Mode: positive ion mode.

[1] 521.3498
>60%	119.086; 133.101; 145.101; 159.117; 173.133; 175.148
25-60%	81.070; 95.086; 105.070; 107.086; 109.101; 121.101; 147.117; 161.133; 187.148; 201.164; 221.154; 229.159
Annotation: C30H49O7+; most likely C30H48O7 as [M+H]+. No structure assigned. Elutes at 3.7 min.
Assigned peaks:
- 229.159 C16H21O+
- 221.154 C14H21O2+
- 201.164 C15H21+
- 187.148 C14H19+
- 175.148 C13H19+
- 173.133 C13H17+
- 161.133 C12H17+
- 159.117 C12H15+
- 147.117 C11H15+
- 145.101 C11H13+
- 133.101 C10H13+
- 121.101 C9H13+
- 119.086 C9H11+
- 109.101 C8H13+
- 107.086 C8H11+
- 105.070 C8H9+
- 95.086 C7H11+
- 81.070 C6H9+

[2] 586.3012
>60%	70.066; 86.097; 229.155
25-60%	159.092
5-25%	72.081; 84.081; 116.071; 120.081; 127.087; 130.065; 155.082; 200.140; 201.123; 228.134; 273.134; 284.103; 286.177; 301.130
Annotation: C28H40N7O7+; most likely C28H39N7O7 as [M+H]+. No structure assigned. Class: Polypeptides. Elutes at 2.8 min.
Assigned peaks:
- 284.103 C15H14N3O3+
- 229.155 C11H21N2O3+
- 228.134 C10H18N3O3+
- 201.123 C9H17N2O3+
- 200.140 C9H18N3O2+
- 159.092 C10H11N2+
- 155.082 C7H11N2O2+
- 130.065 C9H8N+
- 127.087 C6H11N2O+
- 116.071 C5H10NO2+
- 86.097 C5H12N+
- 84.081 C5H10N+
- 72.081 C4H10N+
- 70.066 C4H8N+

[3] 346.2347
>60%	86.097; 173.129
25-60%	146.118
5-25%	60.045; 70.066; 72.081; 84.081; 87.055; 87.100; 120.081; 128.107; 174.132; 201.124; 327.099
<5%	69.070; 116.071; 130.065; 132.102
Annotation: C16H32N3O5+; most likely C16H31N3O5 as [M+H]+. No structure assigned. Elutes at 2.7 min.
Assigned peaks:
- 201.124 C9H17N2O3+
- 173.129 C8H17N2O2+
- 146.118 C7H16NO2+
- 132.102 C6H14NO2+
- 128.107 C7H14NO+
- 116.071 C5H10NO2+
- 87.055 C3H7N2O+
- 86.097 C5H12N+
- 84.081 C5H10N+
- 72.081 C4H10N+
- 70.066 C4H8N+
- 69.070 C5H9+
- 60.045 C2H6NO+

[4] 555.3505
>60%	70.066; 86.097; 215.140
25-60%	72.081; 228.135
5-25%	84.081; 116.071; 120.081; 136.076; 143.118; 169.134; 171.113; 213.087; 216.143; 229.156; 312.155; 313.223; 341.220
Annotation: C26H47N6O7+; most likely C26H46N6O7 as [M+H]+. No structure assigned. Elutes at 2.6 min.
Assigned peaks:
- 341.220 C16H29N4O4+
- 313.223 C15H29N4O3+
- 312.155 C14H22N3O5+
- 229.156 C11H21N2O3+
- 228.135 C10H18N3O3+
- 215.140 C10H19N2O3+
- 171.113 C8H15N2O2+
- 169.134 C9H17N2O+
- 143.118 C7H15N2O+
- 136.076 C8H10NO+
- 116.071 C5H10NO2+
- 86.097 C5H12N+
- 84.081 C5H10N+
- 72.081 C4H10N+
- 70.066 C4H8N+

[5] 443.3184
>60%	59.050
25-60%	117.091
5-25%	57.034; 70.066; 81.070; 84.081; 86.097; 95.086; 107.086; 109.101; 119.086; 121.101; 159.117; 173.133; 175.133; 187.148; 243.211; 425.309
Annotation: The ion is C28H43O4+. Elutes at 3.6 min.
Assigned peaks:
- 243.211 C18H27+
- 187.148 C14H19+
- 175.133 C9H19O3+
- 173.133 C13H17+
- 159.117 C12H15+
- 121.101 C9H13+
- 119.086 C9H11+
- 117.091 C6H13O2+
- 109.101 C8H13+
- 107.086 C8H11+
- 95.086 C7H11+
- 81.070 C6H9+
- 59.050 C3H7O+
- 57.034 C3H5O+

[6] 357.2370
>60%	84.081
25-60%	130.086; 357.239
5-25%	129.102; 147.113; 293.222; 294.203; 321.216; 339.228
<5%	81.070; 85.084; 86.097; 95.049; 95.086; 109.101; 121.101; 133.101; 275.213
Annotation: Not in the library, but it fragments like FA 11:1 amide of lysine offset by +43.9898 = +CO2. Formula C18H32N2O5, [M+H]+. Suggests a carboxyl group added. The scaffold is a hypothesis. Elutes at 3.4 min.
Assigned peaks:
- 357.239 C18H33N2O5+ precursor
- 147.113 C6H15N2O2+
- 130.086 C6H12NO2+
- 129.102 C6H13N2O+
- 121.101 C9H13+
- 95.086 C7H11+
- 84.081 C5H10N+
- 81.070 C6H9+

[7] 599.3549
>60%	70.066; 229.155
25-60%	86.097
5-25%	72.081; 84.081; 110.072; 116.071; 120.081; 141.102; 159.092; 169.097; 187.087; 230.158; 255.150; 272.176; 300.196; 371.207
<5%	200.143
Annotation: C31H47N6O6+; most likely C31H46N6O6 as [M+H]+. No structure assigned. Class: Polypeptides. Elutes at 3.0 min.
Assigned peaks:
- 300.196 C19H26NO2+
- 272.176 C16H22N3O+
- 255.150 C16H19N2O+
- 229.155 C11H21N2O3+
- 200.143 C14H18N+
- 187.087 C11H11N2O+
- 169.097 C8H13N2O2+
- 159.092 C10H11N2+
- 141.102 C7H13N2O+
- 116.071 C5H10NO2+
- 110.072 C5H8N3+
- 86.097 C5H12N+
- 84.081 C5H10N+
- 72.081 C4H10N+
- 70.066 C4H8N+

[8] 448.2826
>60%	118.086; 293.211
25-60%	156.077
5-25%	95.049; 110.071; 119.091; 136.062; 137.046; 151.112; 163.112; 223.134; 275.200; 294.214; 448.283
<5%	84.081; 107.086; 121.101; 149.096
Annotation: Unassigned. Elutes at 3.6 min.

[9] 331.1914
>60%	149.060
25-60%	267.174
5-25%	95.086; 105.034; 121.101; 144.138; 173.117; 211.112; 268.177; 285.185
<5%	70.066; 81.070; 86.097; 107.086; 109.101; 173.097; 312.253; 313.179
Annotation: The ion is C20H27O4+. Elutes at 3.5 min.
Assigned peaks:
- 285.185 C19H25O2+ loss of CH2O2
- 267.174 C19H23O+ loss of CH2O2 + H2O
- 211.112 C15H15O+
- 173.117 C9H17O3+
- 149.060 C9H9O2+
- 121.101 C9H13+
- 109.101 C8H13+
- 107.086 C8H11+
- 105.034 C7H5O+
- 95.086 C7H11+

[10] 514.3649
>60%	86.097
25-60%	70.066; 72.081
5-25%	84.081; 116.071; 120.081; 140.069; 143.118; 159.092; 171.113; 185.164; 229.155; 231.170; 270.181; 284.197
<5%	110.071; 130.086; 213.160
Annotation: C25H48N5O6+; most likely C25H47N5O6 as [M+H]+. No structure assigned. Elutes at 3.0 min.
Assigned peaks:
- 284.197 C14H26N3O3+
- 270.181 C13H24N3O3+
- 231.170 C11H23N2O3+
- 229.155 C11H21N2O3+
- 213.160 C11H21N2O2+
- 185.164 C10H21N2O+
- 171.113 C8H15N2O2+
- 159.092 C10H11N2+
- 143.118 C7H15N2O+
- 130.086 C6H12NO2+
- 116.071 C5H10NO2+
- 110.071 C5H8N3+
- 86.097 C5H12N+
- 84.081 C5H10N+
- 72.081 C4H10N+
- 70.066 C4H8N+

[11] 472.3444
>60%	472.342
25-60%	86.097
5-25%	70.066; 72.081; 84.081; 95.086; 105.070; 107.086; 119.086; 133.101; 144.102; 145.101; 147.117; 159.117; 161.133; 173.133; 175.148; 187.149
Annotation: The ion is best explained as C29H46NO4+. Elutes at 3.5 min.
Assigned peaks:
- 472.342 C29H46NO4+ precursor
- 187.149 C14H19+
- 175.148 C13H19+
- 173.133 C13H17+
- 161.133 C12H17+
- 159.117 C12H15+
- 147.117 C11H15+
- 145.101 C11H13+
- 144.102 C7H14NO2+
- 133.101 C10H13+
- 119.086 C9H11+
- 107.086 C8H11+
- 105.070 C8H9+
- 95.086 C7H11+
- 86.097 C5H12N+
- 84.081 C5H10N+
- 72.081 C4H10N+
- 70.066 C4H8N+

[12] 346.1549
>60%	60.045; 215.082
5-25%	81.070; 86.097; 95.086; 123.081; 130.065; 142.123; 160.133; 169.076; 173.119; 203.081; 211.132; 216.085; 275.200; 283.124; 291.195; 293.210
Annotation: C21H20N3O2+; most likely C21H19N3O2 as [M+H]+. No structure assigned. Elutes at 3.2 min.
Assigned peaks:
- 283.124 C20H15N2+ loss of CH5NO2
- 215.082 C12H11N2O2+
- 203.081 C11H11N2O2+
- 169.076 C11H9N2+
- 130.065 C9H8N+
- 123.081 C8H11O+
- 95.086 C7H11+
- 86.097 C5H12N+
- 81.070 C6H9+
- 60.045 C2H6NO+
Structure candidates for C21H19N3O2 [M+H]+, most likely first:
- O=C(O)C1Cc2c([nH]c3ccccc23)C(Cc2c[nH]c3ccccc23)N1, p=48%
- O=C(O)C1Cc2c([nH]c3ccccc23)C(Cc2cc3ccccc3[nH]2)N1, p=7%
- O=C1NC(Cc2c[nH]c3ccccc23)C(=O)N2Cc3ccccc3CC12, p=3%
- other, p=42%

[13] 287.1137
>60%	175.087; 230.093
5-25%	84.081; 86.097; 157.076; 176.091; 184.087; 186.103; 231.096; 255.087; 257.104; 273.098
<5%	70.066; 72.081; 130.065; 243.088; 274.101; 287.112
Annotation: C14H15N4O3+; most likely C14H14N4O3 as [M+H]+. No structure assigned. Class: Pteridines and derivatives. Elutes at 2.7 min.
Assigned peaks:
- 287.112 C14H15N4O3+ precursor
- 273.098 C13H13N4O3+ loss of CH2
- 257.104 C13H13N4O2+ loss of CH2O
- 255.087 C13H11N4O2+ loss of CH4O
- 243.088 C12H11N4O2+ loss of C2H4O
- 230.093 C12H12N3O2+ loss of C2H3NO
- 186.103 C11H12N3+
- 184.087 C11H10N3+
- 175.087 C10H11N2O+
- 157.076 C10H9N2+
- 84.081 C5H10N+
- 70.066 C4H8N+
Structure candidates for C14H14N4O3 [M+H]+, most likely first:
- 10-(methoxymethyl)-7,8-dimethylbenzo[g]pteridine-2,4-dione, COCn1c2nc(=O)[nH]c(=O)c-2nc2cc(C)c(C)cc21, p=32%
- 10-(2-hydroxyethyl)-7,8-dimethylbenzo[g]pteridine-2,4-dione, Cc1cc2nc3c(=O)[nH]c(=O)nc-3n(CCO)c2cc1C, p=8%
- COCn1c(=O)nc(O)c2nc3cc(C)c(C)cc3nc21 (in silico), p=4%
- Cc1cc2c(cc1C)[n+]([O-])c1c(=O)n(C)c(=O)nc-1n2C, p=3%
- other, p=53%

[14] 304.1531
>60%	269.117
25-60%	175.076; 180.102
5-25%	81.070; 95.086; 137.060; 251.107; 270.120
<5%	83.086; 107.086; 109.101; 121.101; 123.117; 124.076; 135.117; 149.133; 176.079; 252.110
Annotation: The ion is C17H22NO4+. Elutes at 3.6 min.
Assigned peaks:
- 269.117 C17H17O3+ loss of H2O + NH3
- 251.107 C17H15O2+ loss of 2 H2O + NH3
- 180.102 C10H14NO2+
- 175.076 C11H11O2+
- 137.060 C8H9O2+
- 121.101 C9H13+
- 109.101 C8H13+
- 95.086 C7H11+
- 81.070 C6H9+

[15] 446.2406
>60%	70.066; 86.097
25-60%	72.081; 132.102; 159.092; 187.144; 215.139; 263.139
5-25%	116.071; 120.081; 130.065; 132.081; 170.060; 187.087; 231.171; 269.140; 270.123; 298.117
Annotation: The ion is C22H32N5O5+. Another ion of the same compound would help confirm this. Elutes at 2.6 min.
Assigned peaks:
- 298.117 C16H16N3O3+
- 270.123 C15H16N3O2+
- 263.139 C14H19N2O3+
- 231.171 C11H23N2O3+
- 215.139 C10H19N2O3+
- 187.144 C9H19N2O2+
- 187.087 C11H11N2O+
- 170.060 C11H8NO+
- 159.092 C10H11N2+
- 132.102 C6H14NO2+
- 132.081 C9H10N+
- 130.065 C9H8N+
- 116.071 C5H10NO2+
- 86.097 C5H12N+
- 72.081 C4H10N+
- 70.066 C4H8N+

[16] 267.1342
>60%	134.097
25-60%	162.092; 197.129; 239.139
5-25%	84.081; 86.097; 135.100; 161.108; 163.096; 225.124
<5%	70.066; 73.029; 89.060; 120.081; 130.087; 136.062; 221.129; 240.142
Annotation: C13H19N2O4+; most likely C13H18N2O4 as [M+H]+. No structure assigned. Class: Carboxylic acids and derivatives. Elutes at 2.6 min.
Assigned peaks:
- 239.139 C12H19N2O3+ loss of CO
- 225.124 C11H17N2O3+ loss of C2H2O
- 221.129 C12H17N2O2+ loss of CH2O2
- 197.129 C10H17N2O2+ loss of C3H2O2
- 162.092 C10H12NO+
- 161.108 C10H13N2+
- 134.097 C9H12N+
- 86.097 C5H12N+
- 84.081 C5H10N+
- 73.029 C3H5O2+
- 70.066 C4H8N+
Structure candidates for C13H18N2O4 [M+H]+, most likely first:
- CC(=O)NC(CCCCn1cccc1C=O)C(=O)O (in silico), p=19%
- other, p=81%

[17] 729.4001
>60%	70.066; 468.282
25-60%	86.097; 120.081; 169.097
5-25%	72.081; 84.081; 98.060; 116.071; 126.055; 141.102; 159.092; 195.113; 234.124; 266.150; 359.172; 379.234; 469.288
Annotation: C35H53N8O9+; most likely C35H52N8O9 as [M+H]+. No structure assigned. Class: Polypeptides. Elutes at 2.9 min.
Assigned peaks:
- 468.282 C22H38N5O6+
- 266.150 C13H20N3O3+
- 234.124 C12H16N3O2+
- 195.113 C10H15N2O2+
- 169.097 C8H13N2O2+
- 159.092 C10H11N2+
- 141.102 C7H13N2O+
- 126.055 C6H8NO2+
- 116.071 C5H10NO2+
- 98.060 C5H8NO+
- 86.097 C5H12N+
- 84.081 C5H10N+
- 72.081 C4H10N+
- 70.066 C4H8N+
Structure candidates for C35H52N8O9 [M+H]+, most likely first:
- CC(C)CC(NC(=O)C(C)NC(=O)C1CCCN1C(=O)C1CCCN1C(=O)C(Cc1ccccc1)NC(=O)C(N)CC(N)=O)C(=O)NC(C)C(=O)O (in silico), p=19%
- other, p=81%

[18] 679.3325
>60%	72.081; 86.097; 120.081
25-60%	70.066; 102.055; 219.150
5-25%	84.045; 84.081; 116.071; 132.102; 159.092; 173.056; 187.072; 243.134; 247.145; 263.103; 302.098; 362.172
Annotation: C31H47N6O11+; most likely C31H46N6O11 as [M+H]+. No structure assigned. Class: Polypeptides. Elutes at 2.5 min.
Assigned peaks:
- 362.172 C18H24N3O5+
- 247.145 C14H19N2O2+
- 219.150 C13H19N2O+
- 173.056 C6H9N2O4+
- 159.092 C10H11N2+
- 132.102 C6H14NO2+
- 116.071 C5H10NO2+
- 102.055 C4H8NO2+
- 86.097 C5H12N+
- 84.081 C5H10N+
- 84.045 C4H6NO+
- 72.081 C4H10N+
- 70.066 C4H8N+

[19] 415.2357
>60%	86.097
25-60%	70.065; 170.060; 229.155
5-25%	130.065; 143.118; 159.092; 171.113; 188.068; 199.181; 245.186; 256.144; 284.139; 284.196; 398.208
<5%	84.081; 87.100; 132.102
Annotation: C22H31N4O4+; most likely C22H30N4O4 as [M+H]+. No structure assigned. Elutes at 2.8 min.
Assigned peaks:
- 398.208 C22H28N3O4+ loss of NH3
- 284.196 C14H26N3O3+
- 284.139 C16H18N3O2+
- 256.144 C15H18N3O+
- 245.186 C12H25N2O3+
- 229.155 C11H21N2O3+
- 199.181 C11H23N2O+
- 171.113 C8H15N2O2+
- 170.060 C11H8NO+
- 159.092 C10H11N2+
- 143.118 C7H15N2O+
- 132.102 C6H14NO2+
- 130.065 C9H8N+
- 86.097 C5H12N+
- 84.081 C5H10N+
- 70.065 C4H8N+
Structure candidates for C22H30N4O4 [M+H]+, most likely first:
- CCC(C)C(NC(=O)C1CCCN1C(=O)C(N)Cc1c[nH]c2ccccc12)C(=O)O, p=49%
- CC(C)CC(NC(=O)C1CCCN1C(=O)C(N)Cc1c[nH]c2ccccc12)C(=O)O, p=5%
- other, p=46%

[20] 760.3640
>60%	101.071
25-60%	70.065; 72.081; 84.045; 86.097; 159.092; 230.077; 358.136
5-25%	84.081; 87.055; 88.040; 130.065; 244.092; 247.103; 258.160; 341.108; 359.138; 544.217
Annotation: C34H50N9O11+; most likely C34H49N9O11 as [M+H]+. No structure assigned. Class: Polypeptides. Elutes at 2.7 min.
Assigned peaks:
- 258.160 C15H20N3O+
- 247.103 C8H15N4O5+
- 159.092 C10H11N2+
- 130.065 C9H8N+
- 101.071 C4H9N2O+
- 88.040 C3H6NO2+
- 87.055 C3H7N2O+
- 86.097 C5H12N+
- 84.081 C5H10N+
- 84.045 C4H6NO+
- 72.081 C4H10N+
- 70.065 C4H8N+
Structure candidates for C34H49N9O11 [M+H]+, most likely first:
- CC(C)C(NC(=O)C(NC(=O)C(Cc1c[nH]c2ccccc12)NC(=O)C(CCC(N)=O)NC(=O)C(CC(=O)O)NC(=O)C(N)CC(N)=O)C(C)C)C(=O)O (in silico), p=20%
- other, p=80%

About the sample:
Organism: Mus musculus
MS platform: Q Exactive
Method: C18 UHPLC, Q Exactive, positive mode
Material: feces
Strain: C57BL/6N
Study: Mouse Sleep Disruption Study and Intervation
